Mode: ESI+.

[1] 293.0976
114.0559 -> 8 = C5H8NO2+
132.0657 -> 72 = C5H10NO3+
160.0603 -> 100 = C6H10NO4+ (piece *CCN(CC(=O)O)CC(=O)O)
161.0658 -> 9
-> [M+H]+, C10H16N2O8, OC(=O)CN(CCN(CC(=O)O)CC(=O)O)CC(=O)O, EDTA [level 2]. Compound class: Organic acids and derivatives > Carboxylic acids and derivatives. Observed at 234 s.

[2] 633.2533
60.0453 -> 7 = C2H6NO+
70.0659 -> 10 = C4H8N+
74.0609 -> 10 = C3H8NO+
84.0453 -> 9 = C4H6NO+
84.0808 -> 15 = C5H10N+
86.0964 -> 17 = C5H12N+
89.0605 -> 11
120.0810 -> 19
129.1039 -> 11
133.0873 -> 7
299.1063 -> 6
299.1380 -> 100
300.1412 -> 20
429.1741 -> 8
-> Formula only (level 4): C35H30F2N8O2, [M+H]+. Observed at 235 s.

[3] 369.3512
69.0707 -> 15 = C5H9+
71.0864 -> 19 = C5H11+
81.0707 -> 37 = C6H9+
83.0864 -> 22 = C6H11+
93.0705 -> 19 = C7H9+
95.0855 -> 55 = C7H11+
97.1022 -> 21
105.0708 -> 17 = C8H9+
107.0868 -> 20
109.1012 -> 35 = C8H13+
111.1180 -> 16
119.0871 -> 23
121.1026 -> 28
123.1169 -> 37 = C9H15+
124.0871 -> 28
133.1031 -> 24
135.1170 -> 43 = C10H15+
147.1169 -> 80 = C11H15+
149.1328 -> 32 = C11H17+
161.1348 -> 68
175.1484 -> 36 = C13H19+
189.1665 -> 14
203.1814 -> 9
215.1823 -> 18
233.2290 -> 9
243.2151 -> 19
259.2445 -> 10
369.3514 -> 100 = C27H45+ precursor
-> Ion formula C27H45+; adduct and structure open. Class: Steroids and steroid derivatives. Confidence 1.00. Observed at 244 s.
Chance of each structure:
- 18% Cholestan-3-One, CC(C)CCCC(C)C1CCC2C3CCC4CC(=O)CCC4(C)C3CCC12C as [M+H-H2O]+
- 7% 5-beta-cholestan-3-beta,6-beta-diol, CC(C)CCCC(C)C1CCC2C3CC(O)C4CC(O)CCC4(C)C3CCC12C as [M+H-2H2O]+
- 6% 5beta-cholestane-3alpha,7alpha-diol, CC(C)CCCC(C)C1CCC2C3C(O)CC4CC(O)CCC4(C)C3CCC12C as [M+H-2H2O]+
- 6% 5alpha-Hydroxycholesterol, CC(C)CCCC(C)C1CCC2C3CCC4(O)CC(O)CCC4(C)C3CCC12C as [M+H-2H2O]+
- 5% CC(C)CCCC(C)C1CCC2C3CCC4CC(O)CC(O)C4(C)C3CCC12C as [M+H-2H2O]+
- 58% other

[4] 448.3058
76.0394 -> 8 = C2H6NO2+
81.0699 -> 7 = C6H9+
95.0854 -> 6 = C7H11+
107.0855 -> 8 = C8H11+
109.1010 -> 6 = C8H13+
145.1012 -> 46 = C11H13+
147.1168 -> 11 = C11H15+
149.1324 -> 20 = C11H17+
159.1166 -> 6 = C12H15+
161.1326 -> 6 = C12H17+
199.1483 -> 11 = C15H19+
201.1638 -> 11 = C15H21+
213.1638 -> 9 = C16H21+
215.1793 -> 11 = C16H23+
227.1787 -> 6 = C17H23+
245.1530 -> 7 = C16H21O2+
309.2565 -> 100 = C23H33+
310.2598 -> 30
319.2420 -> 11 = C24H31+
337.2516 -> 26 = C24H33O+
338.2558 -> 9
355.2627 -> 54 = C24H35O2+ (loss of C2H7NO3)
356.2661 -> 16
373.2733 -> 17 = C24H37O3+ (loss of C2H5NO2)
412.2845 -> 9 = C26H38NO3+ (loss of 2 H2O)
430.2953 -> 21 = C26H40NO4+ (loss of H2O)
431.2971 -> 8
448.3054 -> 33 = C26H42NO5+ precursor
-> Ion formula C26H42NO5+; adduct and structure open. Class: Steroids and steroid derivatives. Confidence 1.00. Observed at 248 s.

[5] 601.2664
243.1124 -> 8 = C14H15N2O2+
285.1226 -> 9 = C16H17N2O3+
299.1057 -> 5 = C21H15O2+
299.1380 -> 100 = C17H19N2O3+
300.1418 -> 27
301.1568 -> 7
303.1328 -> 15 = C16H19N2O4+
-> Ion formula C33H37N4O7+; adduct and structure open. Class: Tetrapyrroles and derivatives. Confidence 0.95. Observed at 249 s.

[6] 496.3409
60.0814 -> 4 = C3H10N+
86.0965 -> 17 = C5H12N+
104.1069 -> 78 = C5H14NO+
125.0008 -> 8 = C2H6O4P+
184.0733 -> 100 = C5H15NO4P+
185.0785 -> 5
-> Level 3: LPC 16:0 | C24H50NO7P | [M+H]+. Observed at 250 s.

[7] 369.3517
57.0706 -> 8 = C4H9+
69.0706 -> 20 = C5H9+
71.0863 -> 17 = C5H11+
81.0699 -> 45 = C6H9+
83.0862 -> 20 = C6H11+
93.0705 -> 19 = C7H9+
95.0856 -> 49 = C7H11+
97.1020 -> 8 = C7H13+
105.0708 -> 18 = C8H9+
107.0867 -> 16
109.1013 -> 55 = C8H13+
119.0867 -> 17
121.1026 -> 19
123.1169 -> 29 = C9H15+
124.0874 -> 26
133.1027 -> 19
135.1169 -> 52 = C10H15+
147.1168 -> 73 = C11H15+
149.1329 -> 25 = C11H17+
161.1324 -> 57 = C12H17+
162.1374 -> 8
163.1494 -> 8
175.1479 -> 26 = C13H19+
189.1665 -> 17
215.1823 -> 15
287.2747 -> 9 = C21H35+ (loss of C6H10)
308.2246 -> 7
369.3514 -> 100 = C27H45+ precursor
-> Ion formula C27H45+; adduct and structure open. Class: Steroids and steroid derivatives. Confidence 1.00. Observed at 255 s.

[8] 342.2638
60.0812 -> 8 = C3H10N+
85.0284 -> 100 = C4H5O2+
95.0168 -> 4
181.1611 -> 4
199.1722 -> 5
240.2320 -> 8 = C15H30NO+
283.1893 -> 7 = C16H27O4+ (loss of C3H9N)
285.2070 -> 5 = C16H29O4+ (loss of C3H7N)
342.2642 -> 20 = C19H36NO4+ precursor
-> Level 3: CAR 12:1 | C19H35NO4 | [M+H]+. The chain is known only by its carbons and double bonds. Observed at 257 s.

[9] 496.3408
86.0964 -> 17 = C5H12N+
104.1070 -> 77 = C5H14NO+
105.1111 -> 7
125.0012 -> 8
184.0735 -> 100 = C5H15NO4P+
185.0791 -> 7
427.2840 -> 15
496.3414 -> 14 = C24H51NO7P+ precursor
-> Level 3: LPC 16:0 | C24H50NO7P | [M+H]+. Observed at 261 s.

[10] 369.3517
57.0707 -> 19 = C4H9+
69.0707 -> 21 = C5H9+
71.0863 -> 18 = C5H11+
81.0699 -> 50 = C6H9+
83.0857 -> 26 = C6H11+
85.0284 -> 45
93.0709 -> 16 = C7H9+
95.0855 -> 50 = C7H11+
97.1021 -> 24 = C7H13+
105.0706 -> 13 = C8H9+
107.0866 -> 15
109.1012 -> 55 = C8H13+
119.0869 -> 20
121.1027 -> 20
123.1168 -> 27 = C9H15+
124.0884 -> 41
133.1028 -> 23
135.1170 -> 51 = C10H15+
147.1170 -> 84 = C11H15+
149.1342 -> 24
161.1324 -> 73 = C12H17+
163.1499 -> 18
175.1484 -> 28 = C13H19+
189.1668 -> 19
215.1821 -> 16
243.2128 -> 9
305.2260 -> 13
369.3513 -> 100 = C27H45+ precursor
-> Ion formula C27H45+; adduct and structure open. Class: Steroids and steroid derivatives. Confidence 1.00. Observed at 265 s.

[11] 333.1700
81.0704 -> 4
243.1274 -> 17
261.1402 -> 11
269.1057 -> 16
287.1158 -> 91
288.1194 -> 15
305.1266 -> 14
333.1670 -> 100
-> Unknown. Observed at 267 s.

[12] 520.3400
86.0965 -> 14 = C5H12N+
104.1070 -> 46 = C5H14NO+
125.0013 -> 6
184.0734 -> 100 = C5H15NO4P+
-> Lipid: LPC 18:2 (C26H50NO7P, [M+H]+). Observed at 271 s.

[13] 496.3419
86.0963 -> 15 = C5H12N+
104.1070 -> 71 = C5H14NO+
105.1112 -> 5
125.0014 -> 6
184.0734 -> 100 = C5H15NO4P+
185.0792 -> 7
496.3404 -> 10 = C24H51NO7P+ precursor
-> Level 3: LPC 16:0 | C24H50NO7P | [M+H]+. Observed at 271 s.

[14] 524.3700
86.0965 -> 21 = C5H12N+
104.1070 -> 76 = C5H14NO+
105.1111 -> 5
125.0007 -> 9 = C2H6O4P+
184.0736 -> 100 = C5H15NO4P+
185.0794 -> 6
385.2805 -> 10
-> Fragments are those of a lysophosphatidylcholine. Mass fits LPC 18:0, C26H54NO7P, as [M+H]+. The spectrum gives chain length, not branching or attachment site. Observed at 275 s.

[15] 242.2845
54.8947 -> 3
55.0527 -> 4
55.0551 -> 17 = C4H7+
57.0683 -> 3
57.0707 -> 19 = C4H9+
71.0860 -> 6 = C5H11+
73.0290 -> 5
81.0706 -> 7
83.0855 -> 57 = C6H11+
85.0655 -> 3
85.1020 -> 6 = C6H13+
91.9684 -> 4
93.0701 -> 4
95.0865 -> 14
97.1019 -> 6 = C7H13+
109.1019 -> 7
113.0607 -> 3
123.1176 -> 4
165.1665 -> 4
177.9577 -> 4
189.1660 -> 5
220.9076 -> 6
226.1828 -> 6
226.2187 -> 3
242.2838 -> 100 = C16H36N+ precursor
-> Ion formula C16H36N+; adduct and structure open. Confidence 0.99. Observed at 280 s.

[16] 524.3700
67.0549 -> 5 = C5H7+
81.0706 -> 6 = C6H9+
86.0965 -> 18 = C5H12N+
91.0551 -> 5 = C7H7+
93.0707 -> 5 = C7H9+
95.0863 -> 5 = C7H11+
104.1069 -> 72 = C5H14NO+
125.0011 -> 7
184.0735 -> 100 = C5H15NO4P+
185.0779 -> 8
385.2739 -> 17
524.3724 -> 12 = C26H55NO7P+ precursor
-> Fragments are those of a lysophosphatidylcholine. Mass fits LPC 18:0, C26H54NO7P, as [M+H]+. Observed at 285 s.

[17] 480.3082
81.0707 -> 5 = C6H9+
86.0964 -> 18 = C5H12N+
95.0855 -> 7 = C7H11+
104.1069 -> 85 = C5H14NO+
105.1118 -> 5
121.1027 -> 4
125.0013 -> 6
184.0735 -> 100 = C5H15NO4P+
185.0800 -> 6 = C9H13O4+
338.2824 -> 5 = C17H41NO3P+
339.2886 -> 13 = C21H39O3+
340.2963 -> 4
429.3000 -> 15
462.3068 -> 7
480.3080 -> 11 = C23H47NO7P+ precursor
-> Ion formula C23H47NO7P+; adduct and structure open. Class: Glycerophospholipids. Confidence 1.00. Observed at 291 s.

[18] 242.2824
57.0703 -> 43 = C4H9+
58.0737 -> 2
71.0858 -> 33 = C5H11+
72.0891 -> 2
85.1012 -> 21 = C6H13+
86.1043 -> 2
242.2839 -> 100 = C16H36N+ precursor
-> Ion formula C16H36N+; adduct and structure open. Class: Organonitrogen compounds. Confidence 1.00. Observed at 302 s.

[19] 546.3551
60.0812 -> 6 = C3H10N+
86.0964 -> 22 = C5H12N+
104.1069 -> 90 = C5H14NO+
105.1103 -> 10
124.9999 -> 8 = C2H6O4P+
184.0734 -> 100 = C5H15NO4P+
185.0769 -> 11
546.3555 -> 6 = C28H53NO7P+ precursor
-> LPC 20:3, C28H52NO7P, [M+H]+; lysophosphatidylcholine by its class-specific fragments. Double-bond position and branching are not determined. Observed at 309 s.

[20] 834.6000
57.0702 -> 5 = C4H9+
67.0544 -> 4 = C5H7+
71.0732 -> 5
71.0857 -> 5 = C5H11+
81.0698 -> 5 = C6H9+
86.0964 -> 69 = C5H12N+
95.0854 -> 6 = C7H11+
104.1069 -> 11 = C5H14NO+
107.0853 -> 4 = C8H11+
125.0000 -> 5 = C2H6O4P+
146.9818 -> 84
184.0734 -> 100 = C5H15NO4P+
185.0771 -> 7
651.5289 -> 8
653.4737 -> 6
-> [M+H]+ of PC 40:6, C48H84NO8P. Confidence 0.94. Observed at 313 s.

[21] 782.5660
86.0964 -> 22 = C5H12N+
124.9999 -> 5
146.9818 -> 22 = C2H5NaO4P+
184.0734 -> 100
-> Ion formula C42H82NNaO8P+; adduct and structure open. Class: Glycerophospholipids. Confidence 0.95. Observed at 313 s.

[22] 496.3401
60.0812 -> 4 = C3H10N+
86.0964 -> 17 = C5H12N+
104.1069 -> 80 = C5H14NO+
105.1103 -> 5
124.9999 -> 6 = C2H6O4P+
184.0734 -> 100 = C5H15NO4P+
185.0770 -> 6
478.3294 -> 4 = C24H49NO6P+ (loss of H2O)
496.3402 -> 11 = C24H51NO7P+ precursor
-> Level 3: LPC 16:0 | C24H50NO7P | [M+H]+. Observed at 314 s.

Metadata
Source: Homo sapiens
Acquired on: Q Exactive
Preparation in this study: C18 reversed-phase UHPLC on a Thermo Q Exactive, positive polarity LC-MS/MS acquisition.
Material: blood plasma
Method: C18 RP-UHPLC, positive mode, Q Exactive
Data set: ONR HumanStudy
Accession: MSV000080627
